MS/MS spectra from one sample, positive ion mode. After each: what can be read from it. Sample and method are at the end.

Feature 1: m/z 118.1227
(42.0338 0.032)
(44.0500 1.000) = C2H6N+
(45.0341 0.698) = C2H5O+
(46.0653 0.192) = C2H8N+
(55.0409 0.035)
(58.0652 0.270) = C3H8N+
(59.0731 0.276)
(67.9353 0.072)
(72.0811 0.747) = C4H10N+
(74.0968 0.235) = C4H12N+
(88.0740 0.034)
(90.0902 0.061)
(100.1122 0.878) = C6H14N+
(118.1225 0.346) = C6H16NO+ precursor
Result: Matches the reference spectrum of N,N-Diethylethanolamine. Formula C6H15NO, ion [M+H]+, structure C(O)CN(CC)CC. Isomers are not excluded.

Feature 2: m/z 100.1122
(41.0386 0.445) = C3H5+
(43.0176 0.081)
(44.0499 1.000) = C2H6N+
(55.0541 0.536) = C4H7+
(55.9343 0.104)
(57.0581 0.083)
(58.0280 0.360)
(69.0329 0.194)
(71.9295 0.186)
(72.0807 0.329) = C4H10N+
(72.9363 0.103)
(82.0652 0.168)
(83.0846 0.082) = C6H11+
(100.1119 0.243) = C6H14N+ precursor
Result: C6H14N+; most likely C6H13N as [M+H]+. No structure assigned.
Candidates for C6H13N [M+H]+, with the chance of each: CC1CCCCN1, p=0.13; Cyclohexylamine, NC1CCCCC1, p=0.06; 2,5-dimethylpyrrolidine, CC1CCC(C)N1, p=0.03; other, p=0.78

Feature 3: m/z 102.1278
(41.0390 0.033)
(46.0654 0.466) = C2H8N+
(57.0701 0.058) = C4H9+
(58.0654 1.000) = C3H8N+
(72.0803 0.174) = C4H10N+
(72.9368 0.065)
(74.0968 0.381) = C4H12N+
(87.0682 0.035)
(102.1280 0.447) = C6H16N+ precursor
Result: The ion is C6H16N+.

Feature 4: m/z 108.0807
(41.0398 0.067)
(53.0384 0.021)
(55.0164 0.008)
(65.0382 0.104) = C5H5+
(66.0463 0.017)
(67.0547 0.214) = C5H7+
(77.9862 0.022)
(80.0492 0.061) = C5H6N+
(81.0566 0.045)
(91.0524 0.019)
(92.0509 0.119)
(93.0555 0.057)
(108.0805 1.000) = C7H10N+ precursor
Result: [M+H]+ of 2,6-Dimethylpyridine (C7H9N); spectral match. Cc1cccc(C)n1.

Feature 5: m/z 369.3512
(57.0700 0.164) = C4H9+
(81.0699 0.299) = C6H9+
(83.0858 0.156) = C6H11+
(95.0851 0.312) = C7H11+
(97.1012 0.154) = C7H13+
(109.1011 0.355) = C8H13+
(135.1167 0.378) = C10H15+
(147.1161 0.477) = C11H15+
(149.1320 0.199) = C11H17+
(161.1319 0.555) = C12H17+
(175.1468 0.261) = C13H19+
(189.1635 0.148) = C14H21+
(215.1784 0.185) = C16H23+
(369.3508 1.000) = C27H45+ precursor
Result: The ion is C27H45+.

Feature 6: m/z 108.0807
(41.0387 0.127) = C3H5+
(44.0496 0.019)
(62.9996 0.044)
(65.0385 0.172) = C5H5+
(67.0540 0.339) = C5H7+
(80.0484 0.067) = C5H6N+
(91.0530 0.033)
(92.0490 0.045) = C6H6N+
(93.0563 0.111) = C6H7N+•
(108.0802 1.000) = C7H10N+ precursor
Result: C7H9N, seen as [M+H]+. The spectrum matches 2,6-Dimethylpyridine, Cc1cccc(C)n1 (MSI level 2).

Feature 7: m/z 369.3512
(57.0699 0.224) = C4H9+
(81.0699 0.305) = C6H9+
(83.0855 0.161) = C6H11+
(95.0855 0.360) = C7H11+
(97.1010 0.235) = C7H13+
(109.1011 0.417) = C8H13+
(123.1172 0.195) = C9H15+
(135.1164 0.336) = C10H15+
(147.1165 0.510) = C11H15+
(149.1315 0.178) = C11H17+
(161.1318 0.613) = C12H17+
(175.1471 0.269) = C13H19+
(215.1791 0.187) = C16H23+
(369.3504 1.000) = C27H45+ precursor
Result: The ion is C27H45+.

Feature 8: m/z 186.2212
(41.0386 0.145) = C3H5+
(44.0492 0.010)
(46.0653 0.019) = C2H8N+
(57.0705 0.217) = C4H9+
(70.9416 0.016)
(74.0965 0.121) = C4H12N+
(80.9447 0.013)
(88.1111 0.019) = C5H14N+
(105.0704 0.013)
(128.1420 0.037)
(130.1581 0.306) = C8H20N+
(169.1026 0.012)
(186.2209 1.000) = C12H28N+ precursor
Result: The ion is C12H28N+.

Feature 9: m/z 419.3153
(43.0545 0.118) = C3H7+
(57.0699 0.697) = C4H9+
(71.0855 1.000) = C5H11+
(83.0864 0.098)
(85.1009 0.429) = C6H13+
(149.0222 0.922) = C8H5O3+
(238.0717 0.077)
(239.0816 0.095)
(274.1766 0.038)
(295.0124 0.042)
(359.0313 0.075)
(368.7982 0.049)
Result: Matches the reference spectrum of Bis(3,5,5-trimethylhexyl) phthalate. Formula C26H42O4, ion [M+H]+, structure CC(CCOC(=O)c1ccccc1C(=O)OCCC(C)CC(C)(C)C)CC(C)(C)C. Could also be Diisononyl phthalate (CC(C)CCCCCCOC(=O)c1ccccc1C(=O)OCCCCCCC(C)C).

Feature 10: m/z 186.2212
(41.0390 0.194) = C3H5+
(57.0699 0.380) = C4H9+
(74.0969 0.109) = C4H12N+
(86.0926 0.031)
(128.1416 0.053)
(130.1583 0.572) = C8H20N+
(186.2205 1.000) = C12H28N+ precursor
Result: The ion is C12H28N+.

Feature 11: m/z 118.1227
(42.0333 0.039)
(44.0500 1.000) = C2H6N+
(45.0342 0.287) = C2H5O+
(46.0656 0.108) = C2H8N+
(58.0649 0.139) = C3H8N+
(59.0728 0.181)
(72.0807 0.560) = C4H10N+
(72.9370 0.080)
(74.0962 0.242) = C4H12N+
(100.1119 0.378) = C6H14N+
(118.1222 0.286) = C6H16NO+ precursor
Result: [M+H]+ of N,N-Diethylethanolamine (C6H15NO); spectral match. CCN(CC)CCO No standard was run, so an isomer is possible.

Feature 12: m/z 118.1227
(44.0499 1.000) = C2H6N+
(45.0342 0.444) = C2H5O+
(46.0650 0.051) = C2H8N+
(58.0656 0.244) = C3H8N+
(59.0726 0.259)
(67.9357 0.041)
(72.0810 0.593) = C4H10N+
(72.9354 0.035)
(74.0963 0.352) = C4H12N+
(85.9367 0.040)
(90.0930 0.034)
(91.0537 0.068)
(100.1123 0.778) = C6H14N+
(118.1228 0.213) = C6H16NO+ precursor
Result: Level 2: N,N-Diethylethanolamine | C6H15NO | [M+H]+ | OCCN(CC)CC Regioisomers cannot be ruled out by MS2.

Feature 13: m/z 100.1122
(41.0392 0.140) = C3H5+
(43.0536 0.043) = C3H7+
(44.0499 1.000) = C2H6N+
(55.0177 0.049)
(55.0541 0.593) = C4H7+
(55.9345 0.099)
(58.0286 0.365)
(59.0497 0.036)
(69.0335 0.204)
(71.9281 0.240)
(72.0801 0.273) = C4H10N+
(72.9368 0.292)
(100.1113 0.181) = C6H14N+ precursor
Result: C6H14N+; most likely C6H13N as [M+H]+. No structure assigned.
Candidates for C6H13N [M+H]+, with the chance of each: CC1CCCCN1, p=0.13; Cyclohexylamine, NC1CCCCC1, p=0.06; 2,5-dimethylpyrrolidine, CC1CCC(C)N1, p=0.03; other, p=0.78

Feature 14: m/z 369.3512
(69.0703 0.188) = C5H9+
(81.0702 0.341) = C6H9+
(83.0851 0.197) = C6H11+
(95.0851 0.394) = C7H11+
(97.1007 0.188) = C7H13+
(109.1008 0.323) = C8H13+
(135.1175 0.340) = C10H15+
(147.1162 0.444) = C11H15+
(149.1324 0.233) = C11H17+
(161.1315 0.818) = C12H17+
(175.1476 0.248) = C13H19+
(189.1632 0.179) = C14H21+
(215.1792 0.171) = C16H23+
(369.3503 1.000) = C27H45+ precursor
Result: The ion is C27H45+.

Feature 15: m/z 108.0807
(41.0390 0.057) = C3H5+
(42.0354 0.028)
(64.0317 0.015)
(65.0391 0.193) = C5H5+
(67.0537 0.262) = C5H7+
(80.0489 0.029) = C5H6N+
(81.0444 0.036)
(81.0562 0.046)
(82.0515 0.014)
(91.0392 0.017)
(92.0487 0.060) = C6H6N+
(108.0806 1.000) = C7H10N+ precursor
Result: Level 3: C7H9N | [M+H]+ | 2,6-Dimethylpyridine or isomer | Cc1cccc(C)n1.

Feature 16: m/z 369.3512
(81.0694 0.202) = C6H9+
(83.0855 0.152) = C6H11+
(95.0854 0.382) = C7H11+
(107.0855 0.123) = C8H11+
(109.1012 0.290) = C8H13+
(121.1004 0.137) = C9H13+
(123.1169 0.205) = C9H15+
(135.1163 0.320) = C10H15+
(147.1167 0.431) = C11H15+
(149.1309 0.195)
(161.1319 0.604) = C12H17+
(175.1471 0.259) = C13H19+
(215.1788 0.162) = C16H23+
(369.3503 1.000) = C27H45+ precursor
Result: The ion is C27H45+.

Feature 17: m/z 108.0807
(41.0391 0.095) = C3H5+
(53.0378 0.010)
(56.0500 0.038)
(62.9975 0.026)
(65.0387 0.243) = C5H5+
(67.0548 0.246) = C5H7+
(77.0369 0.019)
(79.0560 0.023)
(80.0497 0.084) = C5H6N+
(81.0564 0.022)
(92.0499 0.091) = C6H6N+
(93.0551 0.038)
(108.0808 1.000) = C7H10N+ precursor
Result: [M+H]+ of 2,6-Dimethylpyridine (C7H9N); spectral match. Cc1cccc(C)n1.

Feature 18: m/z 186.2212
(41.0392 0.130) = C3H5+
(43.0170 0.020)
(57.0699 0.346) = C4H9+
(58.0743 0.035)
(72.0807 0.021) = C4H10N+
(74.0955 0.111) = C4H12N+
(100.9692 0.018)
(128.1427 0.040) = C8H18N+
(130.1582 0.520) = C8H20N+
(186.2205 1.000) = C12H28N+ precursor
Result: The ion is C12H28N+. Class: Organonitrogen compounds.

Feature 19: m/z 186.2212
(41.0388 0.257) = C3H5+
(57.0695 0.418) = C4H9+
(72.0804 0.025) = C4H10N+
(74.0960 0.224) = C4H12N+
(86.0963 0.058) = C5H12N+
(128.1438 0.096) = C8H18N+
(130.1587 0.590) = C8H20N+
(186.2207 1.000) = C12H28N+ precursor
Result: The ion is C12H28N+.

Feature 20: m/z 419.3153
(43.0545 0.084) = C3H7+
(57.0703 0.686) = C4H9+
(69.0706 0.095)
(71.0856 0.713) = C5H11+
(85.1009 0.628) = C6H13+
(90.9778 0.045)
(127.1488 0.043) = C9H19+
(149.0228 1.000) = C8H5O3+
(150.0239 0.061)
(237.0801 0.040)
(280.8138 0.057)
(331.7460 0.056)
(371.0981 0.048)
Result: Putatively Bis(3,5,5-trimethylhexyl) phthalate (C26H42O4, [M+H]+): CC(CCOC(=O)c1ccccc1C(=O)OCCC(C)CC(C)(C)C)CC(C)(C)C Ambiguous: Maxacalcitol (C=C1C(=CC=C2CCCC3(C)C2CCC3C(C)OCCC(C)(C)O)CC(O)CC1O) fits too.

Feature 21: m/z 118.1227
(44.0500 1.000) = C2H6N+
(45.0340 0.383) = C2H5O+
(46.0653 0.092) = C2H8N+
(58.0651 0.158) = C3H8N+
(59.0733 0.115)
(70.0642 0.033) = C4H8N+
(72.0806 0.592) = C4H10N+
(72.9365 0.034)
(74.0967 0.264) = C4H12N+
(100.1119 0.436) = C6H14N+
(118.1223 0.395) = C6H16NO+ precursor
Result: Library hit: N,N-Diethylethanolamine; C6H15NO; [M+H]+; CCN(CC)CCO.

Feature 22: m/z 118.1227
(42.0333 0.035)
(44.0498 1.000) = C2H6N+
(45.0338 0.315) = C2H5O+
(46.0646 0.046) = C2H8N+
(58.0655 0.196) = C3H8N+
(59.0725 0.073)
(72.0809 0.678) = C4H10N+
(72.9360 0.060)
(74.0961 0.190) = C4H12N+
(100.1119 0.395) = C6H14N+
(118.1225 0.279) = C6H16NO+ precursor
Result: Neutral formula C6H15NO ([M+H]+); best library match N,N-Diethylethanolamine, SMILES CCN(CC)CCO.

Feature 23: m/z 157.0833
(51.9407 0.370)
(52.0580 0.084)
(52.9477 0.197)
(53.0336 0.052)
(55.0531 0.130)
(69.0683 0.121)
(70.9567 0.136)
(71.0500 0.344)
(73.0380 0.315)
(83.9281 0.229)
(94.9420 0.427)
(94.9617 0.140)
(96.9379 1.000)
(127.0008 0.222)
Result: No confident match or formula.

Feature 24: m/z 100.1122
(41.0387 0.275) = C3H5+
(44.0499 1.000) = C2H6N+
(55.0546 0.611) = C4H7+
(58.0292 0.432)
(58.0643 0.092) = C3H8N+
(67.9342 0.084)
(69.0329 0.034)
(70.0642 0.086) = C4H8N+
(70.9417 0.032)
(71.9297 0.290)
(72.0807 0.438) = C4H10N+
(72.9369 0.154)
(83.0851 0.221) = C6H11+
(100.1110 0.219) = C6H14N+ precursor
Result: C6H14N+; most likely C6H13N as [M+H]+. No structure assigned.
Candidates for C6H13N [M+H]+, with the chance of each: CC1CCCCN1, p=0.13; Cyclohexylamine, NC1CCCCC1, p=0.06; 2,5-dimethylpyrrolidine, CC1CCC(C)N1, p=0.03; other, p=0.78

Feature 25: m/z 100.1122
(43.0548 0.079) = C3H7+
(44.0493 0.465) = C2H6N+
(55.0545 1.000) = C4H7+
(55.9334 0.078)
(56.0493 0.123) = C3H6N+
(58.0294 0.989)
(67.9354 0.126)
(69.0340 0.093)
(70.0651 0.079) = C4H8N+
(71.9288 0.480)
(71.9509 0.105)
(72.0804 0.438) = C4H10N+
(72.9365 0.195)
(100.1118 0.403) = C6H14N+ precursor
Result: C6H14N+; most likely C6H13N as [M+H]+. No structure assigned.
Candidates for C6H13N [M+H]+, with the chance of each: Hexamethyleneimine, C1CCCNCC1, p=0.07; CC1CCCCN1, p=0.06; 4-Methylpiperidine, CC1CCNCC1, p=0.04; Cyclohexylamine, NC1CCCCC1, p=0.04; other, p=0.79

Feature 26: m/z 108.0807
(41.0388 0.101) = C3H5+
(42.0340 0.044) = C2H4N+
(53.0376 0.032)
(65.0392 0.125) = C5H5+
(66.0446 0.013)
(67.0545 0.334) = C5H7+
(69.0693 0.035)
(80.0484 0.028) = C5H6N+
(81.0578 0.036)
(92.0493 0.176) = C6H6N+
(93.0569 0.106) = C6H7N+•
(108.0806 1.000) = C7H10N+ precursor
Result: Level 2: 2,6-Dimethylpyridine | C7H9N | [M+H]+ | c1ccc(C)nc1C.

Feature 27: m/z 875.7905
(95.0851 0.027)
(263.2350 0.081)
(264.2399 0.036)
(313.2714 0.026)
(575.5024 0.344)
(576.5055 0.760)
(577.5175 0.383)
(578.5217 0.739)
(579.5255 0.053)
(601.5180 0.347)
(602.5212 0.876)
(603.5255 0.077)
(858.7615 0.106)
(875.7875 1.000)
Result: Unknown.

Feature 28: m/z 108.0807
(41.0386 0.122) = C3H5+
(42.0343 0.026) = C2H4N+
(53.0394 0.023)
(56.0476 0.007)
(65.0387 0.078) = C5H5+
(66.0449 0.013)
(66.9727 0.016)
(67.0544 0.121) = C5H7+
(79.0547 0.017) = C6H7+
(80.0485 0.013) = C5H6N+
(81.0564 0.021)
(92.0490 0.075) = C6H6N+
(93.0556 0.043)
(108.0802 1.000) = C7H10N+ precursor
Result: Neutral formula C7H9N ([M+H]+); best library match 2,6-Dimethylpyridine, SMILES Cc1cccc(C)n1. Stereochemistry is not determined.

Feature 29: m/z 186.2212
(41.0390 0.229) = C3H5+
(57.0700 0.461) = C4H9+
(72.0806 0.030) = C4H10N+
(74.0964 0.206) = C4H12N+
(128.1440 0.067) = C8H18N+
(130.1586 0.487) = C8H20N+
(152.9633 0.019)
(186.2210 1.000) = C12H28N+ precursor
Result: The ion is C12H28N+.

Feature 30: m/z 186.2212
(41.0388 0.124)
(57.0701 0.310) = C4H9+ (piece *CCCC)
(72.0810 0.021) = C4H10N+
(74.0963 0.095) = C4H12N+
(86.0957 0.014) = C5H12N+
(110.9653 0.014)
(128.1426 0.042) = C8H18N+ (piece *N(CCCC)CCCC)
(130.1586 0.392) = C8H20N+ (piece *N(CCCC)CCCC)
(186.2208 1.000) = C12H28N+ precursor
Result: [M+H]+ of Tributylamine (C12H27N); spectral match. C(CCC)N(CCCC)CCCC Isomers are not excluded.

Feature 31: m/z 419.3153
(43.0538 0.072) = C3H7+
(57.0695 0.358) = C4H9+
(71.0855 1.000) = C5H11+
(85.1008 0.299) = C6H13+
(149.0229 0.352) = C8H5O3+
(150.0260 0.079)
(163.1470 0.071)
(195.0113 0.042)
(266.9987 0.034)
Result: Bis(3,5,5-trimethylhexyl) phthalate, C26H42O4, [M+H]+, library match (level 2). SMILES CC(CCOC(=O)c1ccccc1C(=O)OCCC(C)CC(C)(C)C)CC(C)(C)C Isomers are not excluded.

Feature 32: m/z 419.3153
(43.0540 0.097) = C3H7+
(57.0706 0.520) = C4H9+
(64.9766 0.034)
(71.0856 1.000) = C5H11+
(83.0485 0.040)
(85.1012 0.797) = C6H13+
(90.9762 0.133)
(110.0683 0.032)
(149.0223 0.944) = C8H5O3+
(150.0236 0.063)
(189.1351 0.033)
(201.1062 0.051)
(287.0862 0.032)
Result: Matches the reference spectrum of Bis(3,5,5-trimethylhexyl) phthalate. Formula C26H42O4, ion [M+H]+, structure c1cccc(C(=O)OCCC(C)CC(C)(C)C)c1C(=O)OCCC(C)CC(C)(C)C. A positional isomer or stereoisomer could give the same spectrum.

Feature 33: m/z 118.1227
(44.0502 1.000) = C2H6N+
(45.0342 0.370) = C2H5O+
(46.0657 0.104) = C2H8N+
(56.0488 0.033) = C3H6N+
(58.0657 0.362) = C3H8N+
(59.0732 0.187)
(61.9268 0.055)
(72.0811 0.991) = C4H10N+
(72.9367 0.052)
(74.0958 0.186) = C4H12N+
(100.1124 0.686) = C6H14N+
(118.1235 0.282) = C6H16NO+ precursor
Result: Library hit: N,N-Diethylethanolamine; C6H15NO; [M+H]+; CCN(CC)CCO.

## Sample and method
Organism or sample type: Homo sapiens
Instrument: 6545 Q-TOF LC/MS
Dataset: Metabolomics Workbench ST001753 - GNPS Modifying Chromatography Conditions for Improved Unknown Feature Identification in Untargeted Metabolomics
